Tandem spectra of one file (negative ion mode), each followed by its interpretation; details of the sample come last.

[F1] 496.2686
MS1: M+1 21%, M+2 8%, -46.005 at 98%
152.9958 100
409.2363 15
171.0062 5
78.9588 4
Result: Ion formula C22H43NO9P-; adduct and structure open. Class: Glycerophospholipids. It comes off at 2.1 min. Energy setting: 30.
Assigned peaks: m/z 152.9958 C3H6O5P- | m/z 171.0062 C3H8O6P- | m/z 409.2363 C19H38O7P- (loss of C3H5NO2)

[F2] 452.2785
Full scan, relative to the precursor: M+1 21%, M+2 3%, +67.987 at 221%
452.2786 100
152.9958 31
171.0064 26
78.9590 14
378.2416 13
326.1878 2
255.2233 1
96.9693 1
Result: Ion formula C21H43NO7P-; adduct and structure open. It comes off at 2.2 min. Energy setting: 30.
Assigned peaks: m/z 78.9590 O3P- | m/z 152.9958 C3H6O5P- | m/z 171.0064 C3H8O6P- | m/z 378.2416 C18H37NO5P- (loss of C3H6O2) | m/z 452.2786 precursor

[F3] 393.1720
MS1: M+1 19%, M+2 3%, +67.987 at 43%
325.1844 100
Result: Ion C19H30NaO5S-, likely [M-H+HCOONa]- of C18H30O3S; structure open. Class: Benzene and substituted derivatives. Another ion of the same compound would help confirm this. It comes off at 2.2 min. Energy setting: 30.
Assigned peaks: m/z 325.1844 C18H29O3S- (loss of CHNaO2)

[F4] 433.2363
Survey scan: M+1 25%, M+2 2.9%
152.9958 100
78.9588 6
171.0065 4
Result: Ion formula C21H38O7P-; adduct and structure open. Class: Glycerophospholipids. Possibly formed in the source. It comes off at 2.2 min. Energy setting: 30.
Assigned peaks: m/z 78.9588 O3P- | m/z 152.9958 C3H6O5P-

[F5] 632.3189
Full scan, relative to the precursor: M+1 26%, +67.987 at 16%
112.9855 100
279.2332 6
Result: Ion formula C28H52NNaO11P-; adduct and structure open. Another ion of the same compound would help confirm this. It comes off at 2.2 min. Energy setting: 30.
Assigned peaks: m/z 112.9855 C2H2NaO4- | m/z 279.2332 C18H31O2-

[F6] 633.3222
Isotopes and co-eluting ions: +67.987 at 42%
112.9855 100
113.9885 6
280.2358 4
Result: No confident match or formula. It comes off at 2.2 min. Energy setting: 30.

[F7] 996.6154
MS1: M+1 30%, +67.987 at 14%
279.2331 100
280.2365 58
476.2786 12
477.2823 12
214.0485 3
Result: No confident match or formula. It comes off at 2.2 min. Energy setting: 30.

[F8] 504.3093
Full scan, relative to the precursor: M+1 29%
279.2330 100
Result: Ion C25H47NO7P-, likely [M-H]- of C25H48NO7P; structure open. Class: Glycerophospholipids. It comes off at 2.3 min. Energy setting: 30.
Chance of each structure for C25H48NO7P [M-H]-: CCCCCC=CCC=CCCCCCCCC(=O)OCC(O)COP(=O)(O)OCCN(C)C (in silico) 0.13 | CCCCCC=CCC=CCCCCCCCC(=O)OC(CO)COP(=O)(O)OCCN(C)C 0.13 | not listed 0.74
Assigned peaks: m/z 279.2330 C18H31O2-

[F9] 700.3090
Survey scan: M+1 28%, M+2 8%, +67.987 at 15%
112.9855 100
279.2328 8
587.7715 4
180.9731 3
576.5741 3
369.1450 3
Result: Unassigned. It comes off at 2.3 min. Energy setting: 30.

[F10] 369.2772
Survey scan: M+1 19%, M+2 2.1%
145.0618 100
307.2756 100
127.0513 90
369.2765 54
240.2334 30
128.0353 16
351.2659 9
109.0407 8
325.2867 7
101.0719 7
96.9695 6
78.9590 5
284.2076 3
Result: Ion C20H37N2O4-, likely [M-H]- of C20H38N2O4; structure open. Class: Carboxylic acids and derivatives. It comes off at 2.4 min. Energy setting: 30.
Chance of each structure for C20H38N2O4 [M-H]-: 5-amino-5-oxo-2-(pentadecanoylamino)pentanoic acid, CCCCCCCCCCCCCCC(=O)NC(CCC(N)=O)C(=O)O (in silico) 0.17 | not listed 0.83
Assigned peaks: m/z 101.0719 C4H9N2O- | m/z 109.0407 C5H5N2O- | m/z 127.0513 C5H7N2O2- | m/z 128.0353 C5H6NO3- | m/z 145.0618 C5H9N2O3- | m/z 240.2334 C15H30NO- | m/z 307.2756 C19H35N2O- (loss of CH2O3) | m/z 325.2867 C19H37N2O2- (loss of CO2) | m/z 351.2659 C20H35N2O3- (loss of H2O) | m/z 369.2765 precursor

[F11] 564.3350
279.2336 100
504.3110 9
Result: Ion C27H51NO9P-, likely [M+HCOO]- of C26H50NO7P; structure open. Class: Glycerophospholipids. It comes off at 2.4 min. Energy setting: 30.
Assigned peaks: m/z 279.2336 C18H31O2- | m/z 504.3110 C25H47NO7P- (loss of C2H4O2)

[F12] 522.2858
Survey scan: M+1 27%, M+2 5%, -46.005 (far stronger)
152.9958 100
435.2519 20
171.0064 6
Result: Ion formula C24H45NO9P-; adduct and structure open. Class: Glycerophospholipids. It comes off at 2.5 min. Energy setting: 30.
Assigned peaks: m/z 152.9958 C3H6O5P- | m/z 171.0064 C3H8O6P- | m/z 435.2519 C21H40O7P- (loss of C3H5NO2)

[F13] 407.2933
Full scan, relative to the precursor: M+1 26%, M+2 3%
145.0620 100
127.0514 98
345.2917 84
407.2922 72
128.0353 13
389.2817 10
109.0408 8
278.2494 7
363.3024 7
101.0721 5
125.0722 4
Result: Ion formula C23H39N2O4-; adduct and structure open. Class: Carboxylic acids and derivatives. It comes off at 2.5 min. Energy setting: 30.
Assigned peaks: m/z 101.0721 C4H9N2O- | m/z 109.0408 C5H5N2O- | m/z 127.0514 C5H7N2O2- | m/z 128.0353 C5H6NO3- | m/z 145.0620 C5H9N2O3- | m/z 278.2494 C18H32NO- | m/z 345.2917 C22H37N2O- (loss of CH2O3) | m/z 363.3024 C22H39N2O2- (loss of CO2) | m/z 389.2817 C23H37N2O3- (loss of H2O) | m/z 407.2922 precursor

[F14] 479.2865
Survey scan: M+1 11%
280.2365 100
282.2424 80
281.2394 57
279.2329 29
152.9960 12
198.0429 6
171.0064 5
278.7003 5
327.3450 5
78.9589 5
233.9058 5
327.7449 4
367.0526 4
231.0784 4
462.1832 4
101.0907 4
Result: No annotation. It comes off at 2.6 min. Energy setting: 30.

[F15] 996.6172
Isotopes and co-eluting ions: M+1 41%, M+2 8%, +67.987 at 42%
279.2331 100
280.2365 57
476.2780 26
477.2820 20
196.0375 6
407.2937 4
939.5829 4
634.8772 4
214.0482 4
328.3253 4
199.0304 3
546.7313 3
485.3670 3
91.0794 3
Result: No annotation. It comes off at 2.7 min. Energy setting: 30.

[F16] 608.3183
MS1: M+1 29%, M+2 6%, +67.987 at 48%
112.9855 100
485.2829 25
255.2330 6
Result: Ion formula C26H52NNaO11P-; adduct and structure open. Another ion of the same compound would help confirm this. It comes off at 2.9 min. Energy setting: 30.
Assigned peaks: m/z 112.9855 C2H2NaO4- | m/z 255.2330 C16H31O2-

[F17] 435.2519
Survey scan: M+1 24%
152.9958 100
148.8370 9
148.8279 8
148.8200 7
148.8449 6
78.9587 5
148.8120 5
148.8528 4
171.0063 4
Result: Ion formula C21H40O7P-; adduct and structure open. Possibly formed in the source. It comes off at 3.1 min. Energy setting: 30.
Assigned peaks: m/z 78.9587 O3P- | m/z 152.9958 C3H6O5P-

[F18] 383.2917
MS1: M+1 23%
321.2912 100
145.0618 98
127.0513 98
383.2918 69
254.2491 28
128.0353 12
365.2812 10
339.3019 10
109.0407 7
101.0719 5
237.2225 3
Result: Ion formula C21H39N2O4-; adduct and structure open. Class: Carboxylic acids and derivatives. It comes off at 3.2 min. Energy setting: 30.
Assigned peaks: m/z 101.0719 C4H9N2O- | m/z 109.0407 C5H5N2O- | m/z 127.0513 C5H7N2O2- | m/z 128.0353 C5H6NO3- | m/z 145.0618 C5H9N2O3- | m/z 254.2491 C16H32NO- | m/z 321.2912 C20H37N2O- (loss of CH2O3) | m/z 339.3019 C20H39N2O2- (loss of CO2) | m/z 365.2812 C21H37N2O3- (loss of H2O) | m/z 383.2918 precursor

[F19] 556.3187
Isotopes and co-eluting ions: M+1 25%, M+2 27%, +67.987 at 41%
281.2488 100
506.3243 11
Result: [M+Cl]- of LPC 18:1, C26H52NO7P. It comes off at 3.3 min. Energy setting: 30.
Assigned peaks: m/z 281.2488 C18H33O2-

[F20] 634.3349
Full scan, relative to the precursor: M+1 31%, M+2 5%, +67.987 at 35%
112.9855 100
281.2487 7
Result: Ion formula C28H54NNaO11P-; adduct and structure open. Another ion of the same compound would help confirm this. It comes off at 3.4 min. Energy setting: 30.
Assigned peaks: m/z 112.9855 C2H2NaO4- | m/z 281.2487 C18H33O2-

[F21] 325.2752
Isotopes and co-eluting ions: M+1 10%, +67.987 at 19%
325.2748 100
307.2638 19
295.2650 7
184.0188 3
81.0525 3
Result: Ion formula C20H37O3-; adduct and structure open. It comes off at 3.5 min. Energy setting: 30.
Chance of each structure for C20H38O3 [M-H]-: 18-(oxiran-2-yl)octadecanoic acid, O=C(O)CCCCCCCCCCCCCCCCCC1CO1 0.28 | not listed 0.72
Assigned peaks: m/z 295.2650 C19H35O2- (loss of CH2O) | m/z 307.2638 C20H35O2- (loss of H2O) | m/z 325.2748 precursor

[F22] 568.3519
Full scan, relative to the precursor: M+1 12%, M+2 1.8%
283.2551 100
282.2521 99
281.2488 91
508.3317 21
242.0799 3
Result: Unknown. It comes off at 3.5 min. Energy setting: 30.

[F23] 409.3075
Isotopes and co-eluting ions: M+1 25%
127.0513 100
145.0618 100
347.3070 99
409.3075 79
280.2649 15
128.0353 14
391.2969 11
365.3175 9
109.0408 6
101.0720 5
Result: Ion formula C23H41N2O4-; adduct and structure open. Class: Carboxylic acids and derivatives. It comes off at 3.6 min. Energy setting: 30.
Assigned peaks: m/z 101.0720 C4H9N2O- | m/z 109.0408 C5H5N2O- | m/z 127.0513 C5H7N2O2- | m/z 128.0353 C5H6NO3- | m/z 145.0618 C5H9N2O3- | m/z 280.2649 C18H34NO- | m/z 347.3070 C22H39N2O- (loss of CH2O3) | m/z 365.3175 C22H41N2O2- (loss of CO2) | m/z 391.2969 C23H39N2O3- (loss of H2O) | m/z 409.3075 precursor

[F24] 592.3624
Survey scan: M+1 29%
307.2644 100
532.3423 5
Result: Level 3: LPC 20:2 | C28H54NO7P | [M+HCOO]-. Double-bond position and branching are not determined. It comes off at 3.7 min. Energy setting: 30.
Assigned peaks: m/z 307.2644 C20H35O2- | m/z 532.3423 C27H51NO7P- (loss of C2H4O2)

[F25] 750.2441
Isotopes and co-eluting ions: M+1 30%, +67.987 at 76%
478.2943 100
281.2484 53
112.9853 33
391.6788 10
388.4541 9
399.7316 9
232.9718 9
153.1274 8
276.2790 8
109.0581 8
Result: No annotation. It comes off at 3.9 min. Energy setting: 30.

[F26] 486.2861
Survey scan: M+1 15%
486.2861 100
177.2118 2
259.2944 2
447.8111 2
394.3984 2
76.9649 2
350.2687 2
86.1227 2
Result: Unassigned. It comes off at 3.9 min. Energy setting: 30.

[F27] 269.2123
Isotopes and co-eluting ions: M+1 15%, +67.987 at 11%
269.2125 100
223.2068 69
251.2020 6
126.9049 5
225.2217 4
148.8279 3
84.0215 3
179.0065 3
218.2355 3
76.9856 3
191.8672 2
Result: Ion formula C16H29O3-; adduct and structure open. It comes off at 4.0 min. Energy setting: 30.
Assigned peaks: m/z 223.2068 C15H27O- (loss of CH2O2) | m/z 225.2217 C15H29O- (loss of CO2) | m/z 251.2020 C16H27O2- (loss of H2O) | m/z 269.2125 precursor

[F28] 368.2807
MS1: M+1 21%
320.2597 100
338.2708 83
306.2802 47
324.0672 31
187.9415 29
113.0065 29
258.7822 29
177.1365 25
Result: Ion C21H38NO4-, likely [M-H]- of C21H39NO4; structure open. Class: Carboxylic acids and derivatives. It comes off at 4.1 min. Energy setting: 30.
Assigned peaks: m/z 306.2802 C20H36NO- (loss of CH2O3) | m/z 320.2597 C20H34NO2- (loss of CH4O2) | m/z 338.2708 C20H36NO3- (loss of CH2O)

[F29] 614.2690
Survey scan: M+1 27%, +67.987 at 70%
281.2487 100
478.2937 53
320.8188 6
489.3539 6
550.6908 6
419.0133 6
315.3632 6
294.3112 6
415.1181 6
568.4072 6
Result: Unknown. It comes off at 4.2 min. Energy setting: 30.

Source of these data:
Sample origin: Helicoverpa armigera
Mass spectrometer: Thermo Fusion Tribrid Orbitrap
Sample metadata: treatment: artificial diet (control); method: negative mode; medium: artificial diet; time: mid response (12-24 h); material: whole larvae; chromatography: Reversed phase; ACQUITY UPLC HSS T3 (100 x 2.1mm,1.8um)
Dataset: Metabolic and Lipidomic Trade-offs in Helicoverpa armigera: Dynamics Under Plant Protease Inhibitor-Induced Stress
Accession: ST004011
